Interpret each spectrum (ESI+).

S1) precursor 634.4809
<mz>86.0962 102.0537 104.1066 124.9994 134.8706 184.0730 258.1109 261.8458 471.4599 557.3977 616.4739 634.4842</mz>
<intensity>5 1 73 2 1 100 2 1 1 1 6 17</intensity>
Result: Likely formula C34H68NO7P ([M+H]+, ion C34H69NO7P+). Likely class: Glycerophospholipids. (p = 1.00). RT = 21.8 min.
Assigned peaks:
86.0962: C5H12N+
104.1066: C5H14NO+
184.0730: C5H15NO4P+
634.4842: C34H69NO7P+ precursor

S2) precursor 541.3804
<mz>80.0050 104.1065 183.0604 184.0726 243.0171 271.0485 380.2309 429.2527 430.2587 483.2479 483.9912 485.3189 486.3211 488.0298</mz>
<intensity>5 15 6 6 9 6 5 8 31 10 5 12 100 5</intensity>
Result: No annotation. RT = 21.8 min

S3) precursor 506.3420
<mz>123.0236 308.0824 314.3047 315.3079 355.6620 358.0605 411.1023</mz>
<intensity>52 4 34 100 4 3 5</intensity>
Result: Unknown. RT = 21.9 min

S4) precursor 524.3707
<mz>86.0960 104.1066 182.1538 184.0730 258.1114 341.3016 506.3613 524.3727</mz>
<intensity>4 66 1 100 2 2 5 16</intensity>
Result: Fragments are those of a lysophosphatidylcholine. Mass fits LPC 18:0, C26H54NO7P, as [M+H]+. Branching and the place of the chain on the backbone are not determined. RT = 21.9 min.
Assigned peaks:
86.0960: C5H12N+
104.1066: C5H14NO+
184.0730: C5H15NO4P+
524.3727: C26H55NO7P+ precursor

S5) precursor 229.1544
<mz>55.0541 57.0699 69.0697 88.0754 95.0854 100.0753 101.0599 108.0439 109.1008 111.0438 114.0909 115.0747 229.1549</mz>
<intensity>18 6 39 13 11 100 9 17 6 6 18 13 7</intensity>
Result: Tentative composition C11H21N2O3+. (p = 0.81). RT = 21.9 min.
Assigned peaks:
55.0541: C4H7+
57.0699: C4H9+
69.0697: C5H9+
88.0754: C4H10NO+
95.0854: C7H11+
100.0753: C5H10NO+
101.0599: C5H9O2+
108.0439: C6H6NO+
109.1008: C8H13+
111.0438: C6H7O2+
114.0909: C6H12NO+
115.0747: C6H11O2+
229.1549: C11H21N2O3+ precursor

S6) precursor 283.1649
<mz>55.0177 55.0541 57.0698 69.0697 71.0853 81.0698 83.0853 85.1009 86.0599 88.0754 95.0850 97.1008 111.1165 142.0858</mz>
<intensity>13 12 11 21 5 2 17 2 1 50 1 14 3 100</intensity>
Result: Tentative composition C14H23N2O4+. (p = 0.74). RT = 21.9 min.
Assigned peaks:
55.0177: C3H3O+
55.0541: C4H7+
57.0698: C4H9+
69.0697: C5H9+
71.0853: C5H11+
83.0853: C6H11+
88.0754: C4H10NO+
97.1008: C7H13+
142.0858: C7H12NO2+

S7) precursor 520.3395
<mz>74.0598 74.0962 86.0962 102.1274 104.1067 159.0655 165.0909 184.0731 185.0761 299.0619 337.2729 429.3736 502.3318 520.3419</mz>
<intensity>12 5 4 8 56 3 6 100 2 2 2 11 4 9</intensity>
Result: lysophosphatidylcholine; LPC 18:2; C26H50NO7P; [M+H]+. RT = 21.9 min.
Assigned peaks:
74.0598: C3H8NO+
74.0962: C4H12N+
86.0962: C5H12N+
102.1274: C6H16N+
104.1067: C5H14NO+
165.0909: C10H13O2+
184.0731: C5H15NO4P+
520.3419: C26H51NO7P+ precursor

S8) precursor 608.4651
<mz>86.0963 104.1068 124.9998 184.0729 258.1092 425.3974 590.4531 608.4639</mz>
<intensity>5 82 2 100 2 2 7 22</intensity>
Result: Level 3: LPC 24:0 | C32H66NO7P | [M+H]+. Branching and the place of the chain on the backbone are not determined. RT = 21.9 min.
Assigned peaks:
86.0963: C5H12N+
104.1068: C5H14NO+
184.0729: C5H15NO4P+
590.4531: C32H65NO6P+ loss of H2O
608.4639: C32H67NO7P+ precursor

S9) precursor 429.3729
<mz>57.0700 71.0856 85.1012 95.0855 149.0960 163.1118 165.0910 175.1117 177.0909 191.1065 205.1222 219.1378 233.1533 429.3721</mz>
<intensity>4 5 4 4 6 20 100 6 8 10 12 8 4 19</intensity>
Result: Ion formula C29H49O2+; adduct and structure open. Likely class: Prenol lipids. (p = 0.99). RT = 21.9 min.
Assigned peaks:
71.0856: C5H11+
85.1012: C6H13+
149.0960: C10H13O+
163.1118: C11H15O+
165.0910: C10H13O2+
175.1117: C12H15O+
177.0909: C11H13O2+
191.1065: C12H15O2+
205.1222: C13H17O2+
219.1378: C14H19O2+
233.1533: C15H21O2+
429.3721: C29H49O2+ precursor

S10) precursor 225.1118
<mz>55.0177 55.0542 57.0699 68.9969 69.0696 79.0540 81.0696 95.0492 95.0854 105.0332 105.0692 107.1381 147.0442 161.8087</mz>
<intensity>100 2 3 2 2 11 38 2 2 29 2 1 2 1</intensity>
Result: Ion formula C12H17O4+; adduct and structure open. (p = 0.99). RT = 21.9 min.
Assigned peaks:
55.0177: C3H3O+
79.0540: C6H7+
81.0696: C6H9+
105.0332: C7H5O+

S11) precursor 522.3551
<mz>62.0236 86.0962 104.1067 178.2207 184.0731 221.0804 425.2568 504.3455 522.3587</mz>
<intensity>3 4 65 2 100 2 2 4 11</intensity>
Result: Fragments are those of a lysophosphatidylcholine. Mass fits LPC 18:1, C26H52NO7P, as [M+H]+. RT = 21.9 min.
Assigned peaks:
104.1067: C5H14NO+
184.0731: C5H15NO4P+
522.3587: C26H53NO7P+ precursor

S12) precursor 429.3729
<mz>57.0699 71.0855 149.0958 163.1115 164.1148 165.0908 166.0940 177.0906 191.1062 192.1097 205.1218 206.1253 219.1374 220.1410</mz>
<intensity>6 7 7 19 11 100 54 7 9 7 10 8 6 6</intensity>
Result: Ion formula C29H49O2+; adduct and structure open. Likely class: Prenol lipids. (p = 0.98). RT = 21.9 min.
Chance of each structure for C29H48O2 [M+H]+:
Cc1c(C)c2c(c(C)c1O)CCC(C)(C=CCC(C)CCCC(C)CCCC(C)C)O2, p=0.26
other, p=0.74
Assigned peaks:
57.0699: C4H9+
71.0855: C5H11+
149.0958: C10H13O+
163.1115: C11H15O+
165.0908: C10H13O2+
177.0906: C11H13O2+
191.1062: C12H15O2+
205.1218: C13H17O2+
219.1374: C14H19O2+

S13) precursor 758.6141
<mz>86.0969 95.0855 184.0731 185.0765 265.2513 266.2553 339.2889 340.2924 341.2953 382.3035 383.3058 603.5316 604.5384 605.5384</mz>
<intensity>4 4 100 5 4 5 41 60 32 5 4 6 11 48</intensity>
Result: Unassigned. RT = 21.9 min

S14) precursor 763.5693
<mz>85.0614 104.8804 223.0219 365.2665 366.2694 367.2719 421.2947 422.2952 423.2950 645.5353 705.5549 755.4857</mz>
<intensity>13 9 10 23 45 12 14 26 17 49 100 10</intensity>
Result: No confident match or formula. RT = 21.9 min

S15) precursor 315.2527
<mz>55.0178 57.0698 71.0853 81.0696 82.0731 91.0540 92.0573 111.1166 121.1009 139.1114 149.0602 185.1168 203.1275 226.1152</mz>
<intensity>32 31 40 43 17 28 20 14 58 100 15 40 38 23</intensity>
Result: Tentative: Dibutyl sebacate (C18H34O4, [M+H]+), CCCCOC(=O)CCCCCCCCC(=O)OCCCC, or a close isomer. Belongs to Lipids and lipid-like molecules / Fatty Acyls. RT = 21.9 min.
Assigned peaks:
55.0178: C3H3O+
57.0698: C4H9+
81.0696: C6H9+
91.0540: C7H7+
111.1166: C8H15+
121.1009: C9H13+
139.1114: C9H15O+
185.1168: C10H17O3+
203.1275: C10H19O4+

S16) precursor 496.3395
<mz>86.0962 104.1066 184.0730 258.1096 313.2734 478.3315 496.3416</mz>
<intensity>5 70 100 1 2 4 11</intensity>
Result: Fragments are those of a lysophosphatidylcholine. Mass fits LPC 16:0, C24H50NO7P, as [M+H]+. RT = 22.0 min.
Assigned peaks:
86.0962: C5H12N+
104.1066: C5H14NO+
184.0730: C5H15NO4P+
496.3416: C24H51NO7P+ precursor

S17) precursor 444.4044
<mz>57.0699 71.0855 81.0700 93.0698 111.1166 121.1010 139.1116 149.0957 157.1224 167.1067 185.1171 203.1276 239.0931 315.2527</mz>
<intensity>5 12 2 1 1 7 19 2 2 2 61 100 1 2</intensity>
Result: Ion formula C26H54NO4+; adduct and structure open. Likely class: Fatty Acyls. (p = 1.00). RT = 22.0 min.
Assigned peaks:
57.0699: C4H9+
71.0855: C5H11+
121.1010: C9H13+
139.1116: C9H15O+
185.1171: C10H17O3+
203.1276: C10H19O4+

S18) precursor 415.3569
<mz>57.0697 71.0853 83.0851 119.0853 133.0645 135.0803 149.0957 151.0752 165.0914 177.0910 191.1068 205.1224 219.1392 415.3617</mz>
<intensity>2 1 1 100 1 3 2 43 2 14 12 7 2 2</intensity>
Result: Ion formula C28H47O2+; adduct and structure open. (p = 0.98). RT = 22.0 min.
Assigned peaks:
119.0853: C9H11+
151.0752: C9H11O2+
177.0910: C11H13O2+
191.1068: C12H15O2+
205.1224: C13H17O2+

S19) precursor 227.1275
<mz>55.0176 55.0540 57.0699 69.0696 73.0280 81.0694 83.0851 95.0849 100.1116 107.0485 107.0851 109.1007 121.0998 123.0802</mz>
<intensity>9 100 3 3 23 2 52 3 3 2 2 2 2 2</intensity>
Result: Likely formula C12H18O4 ([M+H]+, ion C12H19O4+). (p = 0.98). RT = 22.0 min.
Chance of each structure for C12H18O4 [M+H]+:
1,6-Bis(acryloyloxy)hexane, C=CC(=O)OCCCCCCOC(=O)C=C, p=0.49
(3-methyl-5-prop-2-enoyloxypentyl) prop-2-enoate, C=CC(=O)OCCC(C)CCOC(=O)C=C, p=0.07
2-prop-2-enoyloxyhexyl prop-2-enoate, C=CC(=O)OCC(CCCC)OC(=O)C=C, p=0.04
5-prop-2-enoyloxyhexyl prop-2-enoate, C=CC(=O)OCCCCC(C)OC(=O)C=C, p=0.04
other, p=0.36
Assigned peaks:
55.0176: C3H3O+
55.0540: C4H7+
73.0280: C3H5O2+
83.0851: C6H11+

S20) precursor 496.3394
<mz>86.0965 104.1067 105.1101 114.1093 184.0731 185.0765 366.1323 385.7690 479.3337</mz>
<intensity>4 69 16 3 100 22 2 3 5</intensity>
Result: lysophosphatidylcholine; LPC 16:0; C24H50NO7P; [M+H]+. RT = 22.0 min.
Assigned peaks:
104.1067: C5H14NO+
184.0731: C5H15NO4P+

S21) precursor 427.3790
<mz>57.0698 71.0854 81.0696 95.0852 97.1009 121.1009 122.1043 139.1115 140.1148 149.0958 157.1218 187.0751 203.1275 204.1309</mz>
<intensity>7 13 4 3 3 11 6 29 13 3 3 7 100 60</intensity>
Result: Likely formula C26H50O4 ([M+H]+, ion C26H51O4+). Likely class: Fatty Acyls. (p = 0.99). RT = 22.0 min.
Chance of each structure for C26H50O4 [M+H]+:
bis (2ethylhexyl) sebacate, CCCCC(CC)COC(=O)CCCCCCCCC(=O)OCC(CC)CCCC, p=0.30
Dioctyl sebacate, CCCCCCCCOC(=O)CCCCCCCCC(=O)OCCCCCCCC, p=0.18
bis(6-methylheptyl) decanedioate, CC(C)CCCCCOC(=O)CCCCCCCCC(=O)OCCCCCC(C)C, p=0.05
bis(2-ethylhexyl) 2-ethyloctanedioate, CCCCC(CC)COC(=O)CCCCCC(CC)C(=O)OCC(CC)CCCC, p=0.04
other, p=0.43
Assigned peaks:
57.0698: C4H9+
71.0854: C5H11+
121.1009: C9H13+
139.1115: C9H15O+
203.1275: C10H19O4+

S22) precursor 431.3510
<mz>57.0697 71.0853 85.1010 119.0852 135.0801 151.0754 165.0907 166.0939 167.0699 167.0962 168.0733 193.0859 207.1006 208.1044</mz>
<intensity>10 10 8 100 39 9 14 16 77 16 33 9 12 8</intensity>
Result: Ion formula C28H47O3+; adduct and structure open. (p = 0.93). RT = 22.0 min.
Chance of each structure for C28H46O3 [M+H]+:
CC(=CCC1=C(O)C(C)=C(C)C(=O)C1=O)CCCC(C)CCCC(C)CCCC(C)C, p=0.12
CC1=C(C)C2=C(CCC(C)(CCCC(C)CCCC(C)CCCC(C)C)O2)C(=O)C1=O, p=0.03
Cc1c(O)cc2c(c1C)OC(C)(CCCC(C)CCCC(C)CCCC(C)C)CC2=O, p=0.03
other, p=0.82
Assigned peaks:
57.0697: C4H9+
71.0853: C5H11+
85.1010: C6H13+
119.0852: C9H11+
135.0801: C9H11O+
151.0754: C9H11O2+
165.0907: C10H13O2+
167.0699: C9H11O3+
193.0859: C11H13O3+
207.1006: C12H15O3+

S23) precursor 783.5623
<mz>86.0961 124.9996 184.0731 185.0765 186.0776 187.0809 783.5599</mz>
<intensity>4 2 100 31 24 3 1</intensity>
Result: Unknown. RT = 22.0 min

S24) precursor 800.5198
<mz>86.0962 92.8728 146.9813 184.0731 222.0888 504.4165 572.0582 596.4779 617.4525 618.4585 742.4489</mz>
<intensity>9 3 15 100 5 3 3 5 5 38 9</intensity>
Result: Ion formula C44H76NNaO8P+; adduct and structure open. Likely class: Glycerophospholipids. (p = 0.98). RT = 22.0 min.
Assigned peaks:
86.0962: C5H12N+
146.9813: C2H5NaO4P+
618.4585: C35H66NNaO4P+

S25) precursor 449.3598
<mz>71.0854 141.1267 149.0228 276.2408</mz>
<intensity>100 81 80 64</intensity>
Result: Likely formula C26H50O4 ([M+Na]+, ion C26H50NaO4+). Likely class: Fatty Acyls. This ion alone may not settle the call. (p = 0.92). RT = 22.0 min.
Assigned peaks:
71.0854: C5H11+
141.1267: C9H17O+

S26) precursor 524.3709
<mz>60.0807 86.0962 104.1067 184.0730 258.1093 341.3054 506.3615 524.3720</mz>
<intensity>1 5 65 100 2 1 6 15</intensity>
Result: Fragments are those of a lysophosphatidylcholine. Mass fits LPC 18:0, C26H54NO7P, as [M+H]+. RT = 22.1 min.
Assigned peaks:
86.0962: C5H12N+
104.1067: C5H14NO+
184.0730: C5H15NO4P+
524.3720: C26H55NO7P+ precursor

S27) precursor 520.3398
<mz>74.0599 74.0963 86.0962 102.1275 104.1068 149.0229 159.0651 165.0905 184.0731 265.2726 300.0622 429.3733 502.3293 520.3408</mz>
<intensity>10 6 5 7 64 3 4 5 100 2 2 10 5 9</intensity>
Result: Level 3: LPC 18:2 | C26H50NO7P | [M+H]+. RT = 22.1 min.
Assigned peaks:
74.0599: C3H8NO+
74.0963: C4H12N+
86.0962: C5H12N+
102.1275: C6H16N+
104.1068: C5H14NO+
165.0905: C10H13O2+
184.0731: C5H15NO4P+
502.3293: C26H49NO6P+ loss of H2O
520.3408: C26H51NO7P+ precursor

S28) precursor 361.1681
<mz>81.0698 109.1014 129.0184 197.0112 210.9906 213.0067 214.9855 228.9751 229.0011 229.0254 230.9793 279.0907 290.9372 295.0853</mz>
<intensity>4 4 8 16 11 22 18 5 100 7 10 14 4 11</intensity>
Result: No confident match or formula. RT = 22.1 min

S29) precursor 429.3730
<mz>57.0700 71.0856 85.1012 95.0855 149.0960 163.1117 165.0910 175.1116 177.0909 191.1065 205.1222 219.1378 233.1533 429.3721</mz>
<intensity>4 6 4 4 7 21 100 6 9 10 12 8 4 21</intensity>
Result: Ion formula C29H49O2+; adduct and structure open. Likely class: Prenol lipids. (p = 0.99). RT = 22.1 min.
Assigned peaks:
71.0856: C5H11+
85.1012: C6H13+
149.0960: C10H13O+
163.1117: C11H15O+
165.0910: C10H13O2+
175.1116: C12H15O+
177.0909: C11H13O2+
191.1065: C12H15O2+
205.1222: C13H17O2+
219.1378: C14H19O2+
233.1533: C15H21O2+
429.3721: C29H49O2+ precursor

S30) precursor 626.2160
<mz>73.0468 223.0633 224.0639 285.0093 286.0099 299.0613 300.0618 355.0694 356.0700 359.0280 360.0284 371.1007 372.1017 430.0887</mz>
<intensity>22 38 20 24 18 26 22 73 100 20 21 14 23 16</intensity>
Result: Unassigned. RT = 22.1 min

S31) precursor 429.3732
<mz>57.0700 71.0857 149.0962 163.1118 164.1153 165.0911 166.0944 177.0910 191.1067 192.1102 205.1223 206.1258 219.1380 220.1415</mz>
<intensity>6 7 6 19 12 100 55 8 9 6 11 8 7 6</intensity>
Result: Ion formula C29H49O2+; adduct and structure open. Likely class: Prenol lipids. (p = 0.98). RT = 22.1 min.
Chance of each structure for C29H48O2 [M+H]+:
Cc1c(C)c2c(c(C)c1O)CCC(C)(C=CCC(C)CCCC(C)CCCC(C)C)O2, p=0.26
other, p=0.74
Assigned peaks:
57.0700: C4H9+
71.0857: C5H11+
149.0962: C10H13O+
163.1118: C11H15O+
165.0911: C10H13O2+
177.0910: C11H13O2+
191.1067: C12H15O2+
205.1223: C13H17O2+
219.1380: C14H19O2+

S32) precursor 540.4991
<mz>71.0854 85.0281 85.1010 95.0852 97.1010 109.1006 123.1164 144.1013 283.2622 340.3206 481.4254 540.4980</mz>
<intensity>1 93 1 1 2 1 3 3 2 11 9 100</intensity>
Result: [M+H]+ of CAR 26:0, C33H65NO4 (rule-based lipid annotation). RT = 22.2 min.
Assigned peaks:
85.0281: C4H5O2+
340.3206: C21H42NO2+
481.4254: C30H57O4+ loss of C3H9N
540.4980: C33H66NO4+ precursor

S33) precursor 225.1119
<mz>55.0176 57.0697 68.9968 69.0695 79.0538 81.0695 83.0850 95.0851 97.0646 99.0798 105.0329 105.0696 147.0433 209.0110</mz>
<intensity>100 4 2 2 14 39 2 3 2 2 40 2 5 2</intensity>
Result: Ion formula C12H17O4+; adduct and structure open. (p = 0.99). RT = 22.2 min.
Assigned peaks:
55.0176: C3H3O+
57.0697: C4H9+
79.0538: C6H7+
81.0695: C6H9+
105.0329: C7H5O+
147.0433: C9H7O2+ loss of C3H10O2

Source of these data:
Sample origin: Homo sapiens
Instrument: Orbitrap Eclipse
Sample: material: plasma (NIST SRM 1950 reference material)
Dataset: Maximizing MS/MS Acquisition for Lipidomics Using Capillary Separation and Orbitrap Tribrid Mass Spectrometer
Tags: lipidomics, nanoLC, tribrid instrument
